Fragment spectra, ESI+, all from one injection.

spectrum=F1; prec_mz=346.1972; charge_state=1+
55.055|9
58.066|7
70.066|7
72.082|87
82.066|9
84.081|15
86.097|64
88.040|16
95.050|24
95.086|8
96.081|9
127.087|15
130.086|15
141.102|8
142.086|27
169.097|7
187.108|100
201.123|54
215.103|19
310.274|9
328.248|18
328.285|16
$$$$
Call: C15H28N3O6+; most likely C15H27N3O6 as [M+H]+. No structure assigned. Class: Polypeptides. Energy setting: 27.5.
Candidates for C15H27N3O6 [M+H]+, with the chance of each: Asp-Val-Leu, CC(C)CC(NC(=O)C(NC(=O)C(N)CC(=O)O)C(C)C)C(=O)O (0.28); Asp-Val-Ile, CCC(C)C(NC(=O)C(NC(=O)C(N)CC(=O)O)C(C)C)C(=O)O (0.12); other (0.60)
Annotated peaks: 55.055 C4H7+; 58.066 C3H8N+; 70.066 C4H8N+; 72.082 C4H10N+; 82.066 C5H8N+; 84.081 C5H10N+; 86.097 C5H12N+; 88.040 C3H6NO2+; 95.050 C6H7O+; 95.086 C7H11+; 96.081 C6H10N+; 127.087 C6H11N2O+; 130.086 C6H12NO2+; 141.102 C7H13N2O+; 142.086 C7H12NO2+; 169.097 C8H13N2O2+; 187.108 C8H15N2O3+; 201.123 C9H17N2O3+; 215.103 C9H15N2O4+

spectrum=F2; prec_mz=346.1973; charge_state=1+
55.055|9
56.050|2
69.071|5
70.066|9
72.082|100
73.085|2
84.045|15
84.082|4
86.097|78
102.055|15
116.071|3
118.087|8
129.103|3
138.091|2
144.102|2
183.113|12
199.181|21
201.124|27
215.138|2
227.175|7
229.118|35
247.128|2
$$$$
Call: C15H28N3O6+; most likely C15H27N3O6 as [M+H]+. No structure assigned. Energy setting: 27.5.
Annotated peaks: 55.055 C4H7+; 69.071 C5H9+; 70.066 C4H8N+; 72.082 C4H10N+; 84.045 C4H6NO+; 84.082 C5H10N+; 86.097 C5H12N+; 102.055 C4H8NO2+; 118.087 C5H12NO2+; 183.113 C9H15N2O2+; 199.181 C11H23N2O+; 201.124 C9H17N2O3+; 227.175 C12H23N2O2+; 229.118 C10H17N2O4+

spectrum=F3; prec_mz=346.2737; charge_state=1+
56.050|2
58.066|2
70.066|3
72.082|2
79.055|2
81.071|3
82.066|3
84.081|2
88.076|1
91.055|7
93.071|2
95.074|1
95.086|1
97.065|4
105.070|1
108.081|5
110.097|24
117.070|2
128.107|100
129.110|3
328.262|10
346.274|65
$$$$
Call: C22H36NO2+; most likely C22H35NO2 as [M+H]+. No structure assigned. Energy setting: 27.5.
Annotated peaks: 91.055 C7H7+; 108.081 C7H10N+; 110.097 C7H12N+; 128.107 C7H14NO+; 346.274 precursor

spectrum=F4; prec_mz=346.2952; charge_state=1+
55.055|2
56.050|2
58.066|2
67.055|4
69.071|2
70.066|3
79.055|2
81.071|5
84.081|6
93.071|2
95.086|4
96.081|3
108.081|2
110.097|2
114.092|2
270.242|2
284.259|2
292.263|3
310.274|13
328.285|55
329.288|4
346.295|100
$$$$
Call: C19H40NO4+; most likely C19H39NO4 as [M+H]+. No structure assigned. Energy setting: 27.5.
Annotated peaks: 55.055 C4H7+; 56.050 C3H6N+; 67.055 C5H7+; 69.071 C5H9+; 70.066 C4H8N+; 79.055 C6H7+; 81.071 C6H9+; 84.081 C5H10N+; 93.071 C7H9+; 95.086 C7H11+; 96.081 C6H10N+; 108.081 C7H10N+; 110.097 C7H12N+; 284.259 C17H34NO2+; 310.274 C19H36NO2+; 328.285 C19H38NO3+; 346.295 precursor

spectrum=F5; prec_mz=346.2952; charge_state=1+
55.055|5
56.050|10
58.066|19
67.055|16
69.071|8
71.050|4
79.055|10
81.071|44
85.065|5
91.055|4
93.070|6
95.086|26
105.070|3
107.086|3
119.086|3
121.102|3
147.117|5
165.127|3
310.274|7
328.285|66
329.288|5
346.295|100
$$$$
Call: C19H40NO4+; most likely C19H39NO4 as [M+H]+. No structure assigned. Energy setting: 27.5.
Annotated peaks: 55.055 C4H7+; 56.050 C3H6N+; 58.066 C3H8N+; 67.055 C5H7+; 69.071 C5H9+; 71.050 C4H7O+; 79.055 C6H7+; 81.071 C6H9+; 85.065 C5H9O+; 91.055 C7H7+; 93.070 C7H9+; 95.086 C7H11+; 105.070 C8H9+; 107.086 C8H11+; 119.086 C9H11+; 121.102 C9H13+; 147.117 C11H15+; 165.127 C11H17O+; 310.274 C19H36NO2+; 328.285 C19H38NO3+; 346.295 precursor

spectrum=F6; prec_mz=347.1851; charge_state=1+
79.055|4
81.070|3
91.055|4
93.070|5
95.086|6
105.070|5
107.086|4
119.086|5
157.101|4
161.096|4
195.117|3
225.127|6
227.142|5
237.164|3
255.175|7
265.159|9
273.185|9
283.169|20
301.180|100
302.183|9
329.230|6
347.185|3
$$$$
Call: C20H27O5+; most likely C20H26O5 as [M+H]+. No structure assigned. Energy setting: 27.5.
Annotated peaks: 91.055 C7H7+; 93.070 C7H9+; 95.086 C7H11+; 105.070 C8H9+; 119.086 C9H11+; 225.127 C16H17O+; 255.175 C18H23O+; 265.159 C19H21O+; 283.169 C19H23O2+; 301.180 C19H25O3+; 347.185 precursor

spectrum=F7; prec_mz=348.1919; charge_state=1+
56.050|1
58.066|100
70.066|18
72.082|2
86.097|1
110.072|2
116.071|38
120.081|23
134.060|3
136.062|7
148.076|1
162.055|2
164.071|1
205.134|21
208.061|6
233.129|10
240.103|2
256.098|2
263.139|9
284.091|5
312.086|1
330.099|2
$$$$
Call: C18H26N3O4+; most likely C18H25N3O4 as [M+H]+. No structure assigned. Class: Carboxylic acids and derivatives. Energy setting: 27.5.
Candidates for C18H25N3O4 [M+H]+, with the chance of each: CNC(C)C(=O)NC(Cc1ccccc1)C(=O)N1CCCC1C(=O)O (in silico) (0.19); CC(C)(N)C(=O)NC(Cc1ccccc1)C(=O)N1CCCC1C(=O)O (in silico) (0.03); other (0.78)
Annotated peaks: 58.066 C3H8N+; 70.066 C4H8N+; 116.071 C5H10NO2+; 120.081 C8H10N+; 205.134 C12H17N2O+; 208.061 C10H10NO4+; 233.129 C13H17N2O2+; 263.139 C14H19N2O3+

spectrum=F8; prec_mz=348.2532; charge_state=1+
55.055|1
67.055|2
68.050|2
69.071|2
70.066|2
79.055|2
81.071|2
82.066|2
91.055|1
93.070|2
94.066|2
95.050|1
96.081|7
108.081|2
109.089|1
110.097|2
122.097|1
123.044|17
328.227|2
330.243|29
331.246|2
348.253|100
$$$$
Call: Ion formula C21H34NO3+; adduct and structure open. Energy setting: 27.5.
Annotated peaks: 55.055 C4H7+; 67.055 C5H7+; 68.050 C4H6N+; 69.071 C5H9+; 70.066 C4H8N+; 79.055 C6H7+; 81.071 C6H9+; 82.066 C5H8N+; 93.070 C7H9+; 94.066 C6H8N+; 96.081 C6H10N+; 108.081 C7H10N+; 110.097 C7H12N+; 123.044 C7H7O2+; 330.243 C21H32NO2+; 348.253 precursor

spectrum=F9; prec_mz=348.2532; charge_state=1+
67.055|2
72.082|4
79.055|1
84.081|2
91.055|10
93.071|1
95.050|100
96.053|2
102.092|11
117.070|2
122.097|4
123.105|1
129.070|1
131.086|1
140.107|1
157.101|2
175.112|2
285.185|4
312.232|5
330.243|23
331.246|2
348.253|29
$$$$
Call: Ion formula C21H34NO3+; adduct and structure open. Energy setting: 27.5.
Annotated peaks: 91.055 C7H7+; 95.050 C6H7O+; 102.092 C5H12NO+; 285.185 C19H25O2+; 312.232 C21H30NO+; 330.243 C21H32NO2+; 348.253 precursor

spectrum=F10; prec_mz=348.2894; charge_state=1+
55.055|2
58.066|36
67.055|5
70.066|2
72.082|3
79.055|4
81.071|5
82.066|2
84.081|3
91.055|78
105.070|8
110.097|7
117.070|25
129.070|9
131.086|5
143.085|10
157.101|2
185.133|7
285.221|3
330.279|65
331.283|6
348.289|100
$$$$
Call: Ion formula C22H38NO2+; adduct and structure open. Energy setting: 27.5.
Annotated peaks: 58.066 C3H8N+; 67.055 C5H7+; 72.082 C4H10N+; 79.055 C6H7+; 81.071 C6H9+; 91.055 C7H7+; 105.070 C8H9+; 110.097 C7H12N+; 117.070 C9H9+; 129.070 C10H9+; 131.086 C10H11+; 143.085 C11H11+; 185.133 C14H17+; 330.279 C22H36NO+; 348.289 precursor

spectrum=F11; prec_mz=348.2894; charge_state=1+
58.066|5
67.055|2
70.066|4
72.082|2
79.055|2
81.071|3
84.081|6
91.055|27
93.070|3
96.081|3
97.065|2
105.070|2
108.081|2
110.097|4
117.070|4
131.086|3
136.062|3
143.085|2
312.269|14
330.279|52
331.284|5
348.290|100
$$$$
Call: Ion formula C22H38NO2+; adduct and structure open. Energy setting: 27.5.
Annotated peaks: 58.066 C3H8N+; 67.055 C5H7+; 70.066 C4H8N+; 72.082 C4H10N+; 81.071 C6H9+; 84.081 C5H10N+; 91.055 C7H7+; 93.070 C7H9+; 96.081 C6H10N+; 97.065 C6H9O+; 105.070 C8H9+; 108.081 C7H10N+; 110.097 C7H12N+; 117.070 C9H9+; 131.086 C10H11+; 143.085 C11H11+; 312.269 C22H34N+; 330.279 C22H36NO+; 348.290 precursor

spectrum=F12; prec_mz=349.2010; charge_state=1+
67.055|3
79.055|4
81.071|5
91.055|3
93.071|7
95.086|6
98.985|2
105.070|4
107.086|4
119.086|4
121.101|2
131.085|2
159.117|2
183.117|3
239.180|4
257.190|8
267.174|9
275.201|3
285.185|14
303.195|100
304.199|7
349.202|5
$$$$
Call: C20H29O5+; most likely C20H28O5 as [M+H]+. No structure assigned. Energy setting: 27.5.
Candidates for C20H28O5 [M+H]+, with the chance of each: C=C1CC23CC1CCC2C1(CO)CCCC(C)(C(=O)O)C1C3C(=O)O (0.10); Gibberellin A53, C=C1CC23CC1(O)CCC2C1(C)CCCC(C)(C(=O)O)C1C3C(=O)O (0.08); C=C1C(=O)OC23CCC4C(C)(C(=O)O)CCCC4(C)C2CCC1(O)C3 (0.07); C=C1CC2(C=O)CC1CCC2C1(C)CCCC(C)(C(=O)O)C1C(=O)O (0.04); other (0.71)
Annotated peaks: 81.071 C6H9+; 93.071 C7H9+; 95.086 C7H11+; 239.180 C18H23+; 257.190 C18H25O+; 267.174 C19H23O+; 285.185 C19H25O2+; 303.195 C19H27O3+; 349.202 precursor

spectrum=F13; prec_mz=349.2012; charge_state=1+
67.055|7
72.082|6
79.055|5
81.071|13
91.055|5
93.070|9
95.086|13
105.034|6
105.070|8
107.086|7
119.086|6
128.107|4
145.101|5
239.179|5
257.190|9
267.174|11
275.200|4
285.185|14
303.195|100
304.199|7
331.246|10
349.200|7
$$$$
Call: C20H29O5+; most likely C20H28O5 as [M+H]+. No structure assigned. Energy setting: 27.5.
Candidates for C20H28O5 [M+H]+, with the chance of each: C=C1CC23CC1CCC2C1(CO)CCCC(C)(C(=O)O)C1C3C(=O)O (0.10); Gibberellin A53, C=C1CC23CC1(O)CCC2C1(C)CCCC(C)(C(=O)O)C1C3C(=O)O (0.08); C=C1C(=O)OC23CCC4C(C)(C(=O)O)CCCC4(C)C2CCC1(O)C3 (0.07); C=C1CC2(C=O)CC1CCC2C1(C)CCCC(C)(C(=O)O)C1C(=O)O (0.04); other (0.71)
Annotated peaks: 67.055 C5H7+; 79.055 C6H7+; 81.071 C6H9+; 91.055 C7H7+; 93.070 C7H9+; 95.086 C7H11+; 105.034 C7H5O+; 105.070 C8H9+; 107.086 C8H11+; 119.086 C9H11+; 145.101 C11H13+; 239.179 C18H23+; 257.190 C18H25O+; 267.174 C19H23O+; 275.200 C18H27O2+; 285.185 C19H25O2+; 303.195 C19H27O3+; 349.200 precursor

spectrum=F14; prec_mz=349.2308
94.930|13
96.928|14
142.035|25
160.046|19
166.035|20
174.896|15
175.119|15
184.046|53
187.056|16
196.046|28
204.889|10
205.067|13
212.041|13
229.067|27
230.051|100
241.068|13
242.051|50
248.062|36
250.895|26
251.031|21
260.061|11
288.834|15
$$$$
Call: Unassigned. Energy setting: 27.5.

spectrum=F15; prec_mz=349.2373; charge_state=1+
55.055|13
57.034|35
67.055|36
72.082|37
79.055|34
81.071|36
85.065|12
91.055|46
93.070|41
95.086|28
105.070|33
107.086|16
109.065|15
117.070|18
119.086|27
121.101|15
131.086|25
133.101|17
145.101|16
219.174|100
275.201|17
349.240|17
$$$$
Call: Ion formula C21H33O4+; adduct and structure open. Energy setting: 27.5.
Annotated peaks: 55.055 C4H7+; 57.034 C3H5O+; 67.055 C5H7+; 79.055 C6H7+; 81.071 C6H9+; 85.065 C5H9O+; 91.055 C7H7+; 93.070 C7H9+; 95.086 C7H11+; 105.070 C8H9+; 107.086 C8H11+; 109.065 C7H9O+; 117.070 C9H9+; 119.086 C9H11+; 121.101 C9H13+; 131.086 C10H11+; 133.101 C10H13+; 145.101 C11H13+; 219.174 C15H23O+; 275.201 C18H27O2+; 349.240 precursor

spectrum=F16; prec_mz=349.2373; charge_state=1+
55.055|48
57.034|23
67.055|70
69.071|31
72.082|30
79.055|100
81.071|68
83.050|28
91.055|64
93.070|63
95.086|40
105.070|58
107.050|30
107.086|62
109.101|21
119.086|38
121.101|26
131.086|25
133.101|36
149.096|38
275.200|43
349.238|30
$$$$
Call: Ion formula C21H33O4+; adduct and structure open. Energy setting: 27.5.
Candidates for C21H34O5 [M+H-H2O]+, with the chance of each: CCC=CCC1C(=O)C=CC1CCCCCCCC(=O)OCC(O)CO (0.38); other (0.62)
Annotated peaks: 55.055 C4H7+; 57.034 C3H5O+; 67.055 C5H7+; 69.071 C5H9+; 79.055 C6H7+; 81.071 C6H9+; 83.050 C5H7O+; 91.055 C7H7+; 93.070 C7H9+; 95.086 C7H11+; 105.070 C8H9+; 107.050 C7H7O+; 107.086 C8H11+; 109.101 C8H13+; 119.086 C9H11+; 121.101 C9H13+; 131.086 C10H11+; 133.101 C10H13+; 149.096 C10H13O+; 349.238 precursor

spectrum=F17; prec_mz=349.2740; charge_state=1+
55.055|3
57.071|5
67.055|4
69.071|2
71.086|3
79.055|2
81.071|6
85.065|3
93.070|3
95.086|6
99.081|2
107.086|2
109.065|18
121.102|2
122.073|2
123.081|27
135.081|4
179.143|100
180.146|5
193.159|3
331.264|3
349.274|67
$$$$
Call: Ion formula C22H37O3+; adduct and structure open. Class: Fatty Acyls. Energy setting: 27.5.
Annotated peaks: 57.071 C4H9+; 81.071 C6H9+; 95.086 C7H11+; 109.065 C7H9O+; 123.081 C8H11O+; 179.143 C12H19O+; 349.274 precursor

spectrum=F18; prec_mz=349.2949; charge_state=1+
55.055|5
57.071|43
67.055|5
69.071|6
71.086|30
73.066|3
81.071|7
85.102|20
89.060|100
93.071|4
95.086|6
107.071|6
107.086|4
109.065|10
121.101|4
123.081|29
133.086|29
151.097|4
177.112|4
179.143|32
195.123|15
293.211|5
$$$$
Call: C19H41O5+; most likely C19H40O5 as [M+H]+. No structure assigned. Class: Organooxygen compounds. Energy setting: 27.5.
Candidates for C19H40O5 [M+H]+, with the chance of each: 2-[2-[2-(2-undecoxyethoxy)ethoxy]ethoxy]ethanol, CCCCCCCCCCCOCCOCCOCCOCCO (0.47); other (0.53)
Annotated peaks: 55.055 C4H7+; 57.071 C4H9+; 67.055 C5H7+; 69.071 C5H9+; 71.086 C5H11+; 81.071 C6H9+; 85.102 C6H13+; 95.086 C7H11+; 107.071 C4H11O3+; 109.065 C7H9O+; 121.101 C9H13+; 123.081 C8H11O+; 179.143 C12H19O+; 195.123 C8H19O5+

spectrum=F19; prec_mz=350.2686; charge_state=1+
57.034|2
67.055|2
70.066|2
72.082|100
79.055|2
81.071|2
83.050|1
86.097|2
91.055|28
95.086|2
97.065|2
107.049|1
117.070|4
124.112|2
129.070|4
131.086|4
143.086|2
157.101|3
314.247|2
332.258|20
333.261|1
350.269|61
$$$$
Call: C21H36NO3+; most likely C21H35NO3 as [M+H]+. No structure assigned. Energy setting: 27.5.
Annotated peaks: 72.082 C4H10N+; 91.055 C7H7+; 129.070 C10H9+; 131.086 C10H11+; 332.258 C21H34NO2+; 350.269 precursor

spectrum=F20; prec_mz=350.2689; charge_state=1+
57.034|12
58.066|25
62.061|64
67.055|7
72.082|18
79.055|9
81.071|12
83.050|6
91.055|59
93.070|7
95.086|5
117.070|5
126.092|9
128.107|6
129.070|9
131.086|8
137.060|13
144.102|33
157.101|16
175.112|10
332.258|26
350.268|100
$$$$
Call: Ion formula C21H36NO3+; adduct and structure open. Energy setting: 27.5.
Annotated peaks: 57.034 C3H5O+; 58.066 C3H8N+; 62.061 C2H8NO+; 67.055 C5H7+; 72.082 C4H10N+; 79.055 C6H7+; 81.071 C6H9+; 83.050 C5H7O+; 91.055 C7H7+; 93.070 C7H9+; 95.086 C7H11+; 117.070 C9H9+; 126.092 C7H12NO+; 128.107 C7H14NO+; 129.070 C10H9+; 131.086 C10H11+; 137.060 C8H9O2+; 144.102 C7H14NO2+; 157.101 C12H13+; 175.112 C12H15O+; 332.258 C21H34NO2+; 350.268 precursor

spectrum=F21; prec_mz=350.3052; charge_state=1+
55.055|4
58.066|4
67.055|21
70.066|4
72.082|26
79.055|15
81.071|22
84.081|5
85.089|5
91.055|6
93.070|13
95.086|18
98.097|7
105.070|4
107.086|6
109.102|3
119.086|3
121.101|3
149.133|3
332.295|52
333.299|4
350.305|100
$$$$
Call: Ion formula C22H40NO2+; adduct and structure open. Energy setting: 27.5.
Annotated peaks: 55.055 C4H7+; 58.066 C3H8N+; 67.055 C5H7+; 70.066 C4H8N+; 72.082 C4H10N+; 79.055 C6H7+; 81.071 C6H9+; 84.081 C5H10N+; 91.055 C7H7+; 93.070 C7H9+; 95.086 C7H11+; 98.097 C6H12N+; 105.070 C8H9+; 107.086 C8H11+; 109.102 C8H13+; 119.086 C9H11+; 121.101 C9H13+; 149.133 C11H17+; 332.295 C22H38NO+; 350.305 precursor

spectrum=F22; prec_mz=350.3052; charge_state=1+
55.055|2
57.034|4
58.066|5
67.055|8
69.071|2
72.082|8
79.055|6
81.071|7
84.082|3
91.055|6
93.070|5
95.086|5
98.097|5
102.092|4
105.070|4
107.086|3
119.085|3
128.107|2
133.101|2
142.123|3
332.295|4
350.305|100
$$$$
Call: Ion formula C22H40NO2+; adduct and structure open. Energy setting: 27.5.
Annotated peaks: 55.055 C4H7+; 57.034 C3H5O+; 58.066 C3H8N+; 67.055 C5H7+; 69.071 C5H9+; 72.082 C4H10N+; 79.055 C6H7+; 81.071 C6H9+; 84.082 C5H10N+; 91.055 C7H7+; 93.070 C7H9+; 95.086 C7H11+; 98.097 C6H12N+; 102.092 C5H12NO+; 105.070 C8H9+; 107.086 C8H11+; 119.085 C9H11+; 128.107 C7H14NO+; 133.101 C10H13+; 142.123 C8H16NO+; 332.295 C22H38NO+; 350.305 precursor

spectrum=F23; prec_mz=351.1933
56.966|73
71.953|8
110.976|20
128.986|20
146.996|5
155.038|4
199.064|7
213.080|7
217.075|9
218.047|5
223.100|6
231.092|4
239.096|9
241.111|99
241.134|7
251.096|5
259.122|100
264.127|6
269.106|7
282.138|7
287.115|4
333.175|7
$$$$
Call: No annotation. Energy setting: 27.5.

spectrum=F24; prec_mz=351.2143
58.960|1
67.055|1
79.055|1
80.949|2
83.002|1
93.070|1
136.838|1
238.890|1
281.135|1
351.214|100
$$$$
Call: No annotation. Energy setting: 27.5.

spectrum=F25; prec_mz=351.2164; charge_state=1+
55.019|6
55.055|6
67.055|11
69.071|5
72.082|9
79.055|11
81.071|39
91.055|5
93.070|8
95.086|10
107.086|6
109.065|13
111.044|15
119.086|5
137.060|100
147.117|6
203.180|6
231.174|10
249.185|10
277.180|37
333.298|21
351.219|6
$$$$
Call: Ion formula C20H31O5+; adduct and structure open. Energy setting: 27.5.
Annotated peaks: 55.019 C3H3O+; 55.055 C4H7+; 67.055 C5H7+; 69.071 C5H9+; 79.055 C6H7+; 81.071 C6H9+; 91.055 C7H7+; 93.070 C7H9+; 95.086 C7H11+; 107.086 C8H11+; 109.065 C7H9O+; 111.044 C6H7O2+; 119.086 C9H11+; 137.060 C8H9O2+; 147.117 C11H15+; 203.180 C15H23+; 231.174 C16H23O+; 249.185 C16H25O2+; 277.180 C17H25O3+; 351.219 precursor
